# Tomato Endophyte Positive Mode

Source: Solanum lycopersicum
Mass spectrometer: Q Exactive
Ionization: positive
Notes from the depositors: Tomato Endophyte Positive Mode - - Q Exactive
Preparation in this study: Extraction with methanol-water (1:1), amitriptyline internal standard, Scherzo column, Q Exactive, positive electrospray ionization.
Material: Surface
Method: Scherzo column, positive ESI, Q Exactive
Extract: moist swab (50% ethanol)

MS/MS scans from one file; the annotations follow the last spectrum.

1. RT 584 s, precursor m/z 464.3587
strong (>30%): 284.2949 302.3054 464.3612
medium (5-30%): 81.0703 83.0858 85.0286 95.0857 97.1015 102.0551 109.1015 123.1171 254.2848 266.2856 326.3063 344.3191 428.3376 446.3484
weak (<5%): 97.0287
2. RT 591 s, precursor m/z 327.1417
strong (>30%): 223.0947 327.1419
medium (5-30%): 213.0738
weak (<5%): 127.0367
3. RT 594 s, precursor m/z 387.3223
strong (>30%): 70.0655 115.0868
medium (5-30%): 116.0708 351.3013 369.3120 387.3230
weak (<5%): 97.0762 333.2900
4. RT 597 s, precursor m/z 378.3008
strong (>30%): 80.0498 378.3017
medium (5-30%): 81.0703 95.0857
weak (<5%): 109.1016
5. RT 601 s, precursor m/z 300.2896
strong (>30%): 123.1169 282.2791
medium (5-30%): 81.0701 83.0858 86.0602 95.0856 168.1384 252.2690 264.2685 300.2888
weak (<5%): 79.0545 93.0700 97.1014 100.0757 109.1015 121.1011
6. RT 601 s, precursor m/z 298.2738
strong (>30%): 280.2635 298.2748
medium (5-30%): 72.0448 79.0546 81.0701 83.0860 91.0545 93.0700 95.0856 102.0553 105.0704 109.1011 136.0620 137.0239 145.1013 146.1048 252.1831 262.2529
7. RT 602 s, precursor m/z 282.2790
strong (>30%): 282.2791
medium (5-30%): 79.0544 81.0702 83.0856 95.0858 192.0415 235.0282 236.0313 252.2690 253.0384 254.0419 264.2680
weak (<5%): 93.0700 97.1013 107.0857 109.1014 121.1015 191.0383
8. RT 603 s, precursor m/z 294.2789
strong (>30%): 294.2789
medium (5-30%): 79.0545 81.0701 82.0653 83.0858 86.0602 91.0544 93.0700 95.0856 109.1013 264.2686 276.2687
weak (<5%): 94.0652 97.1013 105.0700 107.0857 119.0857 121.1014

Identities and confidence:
1 (464.3587): The ion is C24H50NO7+. Confidence 1.00.
Annotated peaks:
- 81.0703: C6H9+
- 83.0858: C6H11+
- 85.0286: C4H5O2+
- 95.0857: C7H11+
- 97.0287: C5H5O2+
- 97.1015: C7H13+
- 102.0551: C4H8NO2+
- 109.1015: C8H13+
- 123.1171: C9H15+
- 254.2848: C17H36N+
- 266.2856: C18H36N+
- 284.2949: C18H38NO+
- 302.3054: C18H40NO2+
- 326.3063: C20H40NO2+
- 428.3376: C24H46NO5+
- 446.3484: C24H48NO6+
- 464.3612: C24H50NO7+ precursor
2 (327.1417): Ion C14H24NaO7+, likely [M+Na]+ of C14H24O7; structure open. Confidence 0.97.
Annotated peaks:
- 127.0367: C4H8NaO3+
- 213.0738: C8H14NaO5+
- 223.0947: C10H16NaO4+
- 327.1419: C14H24NaO7+ precursor
Possible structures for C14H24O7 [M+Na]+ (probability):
- CCOC(=O)CC(C)OC(=O)CC(C)OC(=O)CC(C)O 0.35
- other 0.65
3 (387.3223): Level 3: C21H42N2O4 | [M+H]+ | 3-hydroxyhexadecanoyl ornithine or isomer | CCCCCCCCCCCCCC(O)CC(=O)NC(CCCN)C(=O)O Chain isomers are possible.
Annotated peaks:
- 70.0655: C4H8N+
- 115.0868: C5H11N2O+
- 116.0708: C5H10NO2+
- 351.3013: C21H39N2O2+
- 369.3120: C21H41N2O3+
- 387.3230: C21H43N2O4+ precursor
4 (378.3008): The ion is C23H40NO3+.
Annotated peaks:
- 80.0498: C5H6N+
- 81.0703: C6H9+
- 95.0857: C7H11+
- 109.1016: C8H13+
- 378.3017: C23H40NO3+ precursor
5 (300.2896): Ion C18H38NO2+, likely [M+H]+ of C18H37NO2; structure open.
Annotated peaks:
- 81.0701: C6H9+
- 83.0858: C6H11+
- 86.0602: C4H8NO+
- 93.0700: C7H9+
- 95.0856: C7H11+
- 100.0757: C5H10NO+
- 123.1169: C9H15+
- 252.2690: C17H34N+
- 264.2685: C18H34N+
- 282.2791: C18H36NO+
- 300.2888: C18H38NO2+ precursor
6 (298.2738): The ion is C18H36NO2+.
Annotated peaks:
- 72.0448: C3H6NO+
- 79.0546: C6H7+
- 81.0701: C6H9+
- 83.0860: C6H11+
- 91.0545: C7H7+
- 93.0700: C7H9+
- 95.0856: C7H11+
- 102.0553: C4H8NO2+
- 105.0704: C8H9+
- 109.1011: C8H13+
- 145.1013: C11H13+
- 262.2529: C18H32N+
- 280.2635: C18H34NO+
- 298.2748: C18H36NO2+ precursor
7 (282.2790): The ion is C18H36NO+.
Annotated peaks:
- 79.0544: C6H7+
- 81.0702: C6H9+
- 83.0856: C6H11+
- 93.0700: C7H9+
- 95.0858: C7H11+
- 97.1013: C7H13+
- 107.0857: C8H11+
- 109.1014: C8H13+
- 121.1015: C9H13+
- 252.2690: C17H34N+
- 264.2680: C18H34N+
- 282.2791: C18H36NO+ precursor
8 (294.2789): The ion is C19H36NO+. Confidence 0.94.
Annotated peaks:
- 79.0545: C6H7+
- 81.0701: C6H9+
- 82.0653: C5H8N+
- 83.0858: C6H11+
- 86.0602: C4H8NO+
- 91.0544: C7H7+
- 93.0700: C7H9+
- 94.0652: C6H8N+
- 95.0856: C7H11+
- 97.1013: C7H13+
- 105.0700: C8H9+
- 107.0857: C8H11+
- 109.1013: C8H13+
- 119.0857: C9H11+
- 121.1014: C9H13+
- 264.2686: C18H34N+
- 276.2687: C19H34N+
- 294.2789: C19H36NO+ precursor
